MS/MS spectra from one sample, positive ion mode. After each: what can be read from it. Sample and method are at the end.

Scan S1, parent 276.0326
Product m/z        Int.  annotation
   258.0219         999 C13H8NO3S+ loss of H2O
   276.0321         856 precursor
   230.0270         688 C12H8NO2S+ loss of CH2O2
   116.0530         310
   172.1154         307
   240.0115          84
   195.1383          79
   235.1681          23
   171.0295          22
   212.2288          21
Ion C13H10NO4S+, likely [M+H]+ of C13H9NO4S; structure open. Retention time: 3.3 min.
Structure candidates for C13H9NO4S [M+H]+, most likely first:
- 12% 2-(2-nitrophenyl)sulfanylbenzoic acid, O=C(O)c1ccccc1Sc1ccccc1[N+](=O)[O-]
- 88% none of these

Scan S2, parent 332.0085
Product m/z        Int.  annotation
   286.0023         999 C11H12NO2S3+ loss of CH2O2
   313.9967         294 C12H12NO3S3+ loss of H2O
   243.9922         270 C9H10NOS3+ loss of C3H4O3
   332.0071         155 precursor
   267.9913         137 C11H10NOS3+ loss of CH2O2 + H2O
   252.0149         133 C11H10NO2S2+ loss of CH4O2S
   149.0600          94   C9H9O2+
   270.9782          58
   239.0067          52
   180.0481          49 C9H10NOS+
   237.9990          41 C10H8NO2S2+ loss of C2H6O2S
   252.9674          41
   280.9633          40
   210.0037          36
Ion C12H14NO4S3+, likely [M+H]+ of C12H13NO4S3; structure open. Likely class: Benzothiazines. Retention time: 3.2 min.

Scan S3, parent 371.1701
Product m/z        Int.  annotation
   153.0547         999   C8H9O3+
   209.1175         417 C12H17O3+
   127.0390         407   C6H7O3+
   297.0960         373 C14H17O7+ loss of C4H10O
    85.0285         294   C4H5O2+
   125.0597         211   C7H9O2+
   145.0495         116   C6H9O4+
   111.0443         108   C6H7O2+
   137.0595          99   C8H9O2+
   140.1433          86
    97.0282          86   C5H5O2+
   129.0544          61   C6H9O3+
   151.0388          60   C8H7O3+
   298.0881          37
    91.0574          35
   285.0094          34
    86.0964          34
   126.1277          33
   147.0651          30
   254.0994          29
    87.0441          24
   280.0778          24
   141.1472          23
   191.0698          23
    93.0338          23
   101.0598          22
   226.1976          21
Ion C18H27O8+, likely [M+H]+ of C18H26O8; structure open. Retention time: 3.3 min.

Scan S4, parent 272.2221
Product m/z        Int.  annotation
   226.2169         999 C14H28NO+ loss of CH2O2
   272.2228         253 precursor
   212.2010         131 C13H26NO+ loss of C2H4O2
    86.0966          40
   192.9107          23
    84.0812          22
   148.8241          21
Ion C15H30NO3+, likely [M+H]+ of C15H29NO3; structure open. Retention time: 3.4 min.

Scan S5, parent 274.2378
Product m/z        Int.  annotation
   210.2218         999 C14H28N+ loss of CH2O2 + H2O
   256.2272         546 C15H30NO2+ loss of H2O
   228.2325         195 C14H30NO+ loss of CH2O2
    95.0856          78    C7H11+
   216.1023          55
    81.0701          53     C6H9+
   109.1014          50    C8H13+
   170.0967          41
    97.1012          38
   232.9283          32
   139.0755          31
   228.1019          31
    83.0858          24
   123.1170          23
    91.0542          22
Formula only (level 4): C15H31NO3, [M+H]+. Retention time: 3.3 min.

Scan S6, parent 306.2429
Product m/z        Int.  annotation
   306.2420         999 precursor
    91.0543         365     C7H7+
   214.1804         215 C12H24NO2+ loss of C7H8
   140.1432          27   C9H18N+
    84.0812          17   C5H10N+
   129.1022          14
   253.2271          12
   126.1274           8
   113.0598           8
    86.0962           8
The ion is C19H32NO2+. Retention time: 3.3 min.

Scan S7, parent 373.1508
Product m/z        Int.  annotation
   355.1407         999 C18H19N4O4+ loss of H2O
   198.0664         310 C11H8N3O+
   232.0719         100 C11H10N3O3+
   373.1512          94 precursor
   213.0539          87
   327.1440          75 C17H19N4O3+ loss of CH2O2
   260.0670          75 C12H10N3O4+
   312.0844          65
   216.0771          43 C11H10N3O2+
   214.0614          37
   309.1339          35
   241.0722          22
    86.0965          22
   243.0643          22
Ion C18H21N4O5+, likely [M+H]+ of C18H20N4O5; structure open. Likely class: Carboxylic acids and derivatives. Retention time: 3.3 min.

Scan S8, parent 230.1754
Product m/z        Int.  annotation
   212.1648         999 C12H22NO2+ loss of H2O
   166.1593         234 C11H20N+ loss of CH2O2 + H2O
   149.1327         195 C11H17+ loss of CH7NO3
   167.1433          84 C11H19O+ loss of CH5NO2
    83.0858          71    C6H11+
   184.1698          65 C11H22NO+ loss of CH2O2
   195.1381          59 C12H19O2+ loss of H2O + NH3
   194.1541          56 C12H20NO+ loss of 2 H2O
    93.0701          46     C7H9+
    81.0702          44     C6H9+
   121.1013          40    C9H13+
   107.0856          37
   177.1276          35
   159.1171          34
   111.0806          30
    97.0649          29
    95.0857          27
   213.1488          26
   109.1013          23
Ion C12H24NO3+, likely [M+H]+ of C12H23NO3; structure open. Likely class: Fatty Acyls. Retention time: 3.4 min.
Structure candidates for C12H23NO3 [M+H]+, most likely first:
- 21% 12-amino-12-oxododecanoic acid, NC(=O)CCCCCCCCCCC(=O)O (in silico)
- 79% none of these

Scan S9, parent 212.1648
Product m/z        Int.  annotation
   212.1648         999 precursor
   166.1593         700 C11H20N+ loss of CH2O2
   149.1327         506 C11H17+ loss of CH5NO2
    83.0858         264    C6H11+
   167.1433         188 C11H19O+ loss of CH3NO
    81.0702         187     C6H9+
    93.0701         184     C7H9+
   107.0857         149    C8H11+
   184.1698         137 C11H22NO+ loss of CO
   121.1013         110 C9H13+ loss of C3H9NO2
   111.0806          96   C7H11O+
    95.0856          95    C7H11+
    97.0650          89    C6H9O+
   194.1541          81 C12H20NO+ loss of H2O
   159.1170          77 C12H15+ loss of 2 H2O + NH3
   100.0759          71  C5H10NO+
   109.1013          62    C8H13+
   114.0914          59 C6H12NO+ loss of C6H10O
   177.1276          48 C12H17O+ loss of H2O + NH3
    79.0546          46     C6H7+
   194.0272          45
   135.1168          43 C10H15+ loss of C2H7NO2
    86.0604          43   C4H8NO+
   110.0965          38   C7H12N+
    97.1014          36    C7H13+
   125.1324          33 C9H17+ loss of C3H5NO2
   128.1073          31 C7H14NO+ loss of C5H8O
   123.1168          28 C9H15+ loss of C3H7NO2
The ion is C12H22NO2+. Retention time: 3.4 min.

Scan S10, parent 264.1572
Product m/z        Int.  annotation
   264.1571         999 precursor
   208.1335         719 C12H18NO2+ loss of CH5NaO
   194.1541         183 C12H20NO+ loss of CH3NaO2
    88.0759          29
The ion is C13H23NNaO3+. Another ion of the same compound would help confirm this. Retention time: 3.3 min.

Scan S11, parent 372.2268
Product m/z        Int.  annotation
   140.1434         999   C9H18N+
   372.2280         713 precursor
    86.0966         309   C5H12N+
   259.1438         218 C15H19N2O2+
   188.0705         212 C11H10NO2+
    84.0808          93   C5H10N+
   242.1186          92 C15H16NO2+
   130.0654          84    C9H8N+
   186.1279          67  C13H16N+
   144.0808          59  C10H10N+
   213.1392          45 C14H17N2+
   268.1330          29
   132.1020          28
   196.1120          26
   146.0602          25
    87.0806          23
   326.2215          22
   170.1548          22
Ion C21H30N3O3+, likely [M+H]+ of C21H29N3O3; structure open. Likely class: Carboxylic acids and derivatives. Retention time: 3.2 min.

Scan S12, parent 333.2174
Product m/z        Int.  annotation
   220.1336         999 C13H18NO2+
   174.1279         340  C12H16N+
   140.1435         163   C9H18N+
   333.2171         127 precursor
   120.0809          91   C8H10N+
    86.0967          52   C5H12N+
   287.0050          49
   188.0706          37
   268.9946          25
Ion formula probably C19H29N2O3+. Another ion of the same compound would help confirm this. Retention time: 3.3 min.

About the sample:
Sample origin: Amycolatopsis
Mass spectrometer: Q-Exactive
Preparation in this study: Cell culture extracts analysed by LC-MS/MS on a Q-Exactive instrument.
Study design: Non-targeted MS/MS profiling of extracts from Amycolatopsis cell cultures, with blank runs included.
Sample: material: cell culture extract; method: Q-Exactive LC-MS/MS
Study: Amycolatopsis Extracts
Tags: Amycolatopsis, LC-MS/MS, extracts
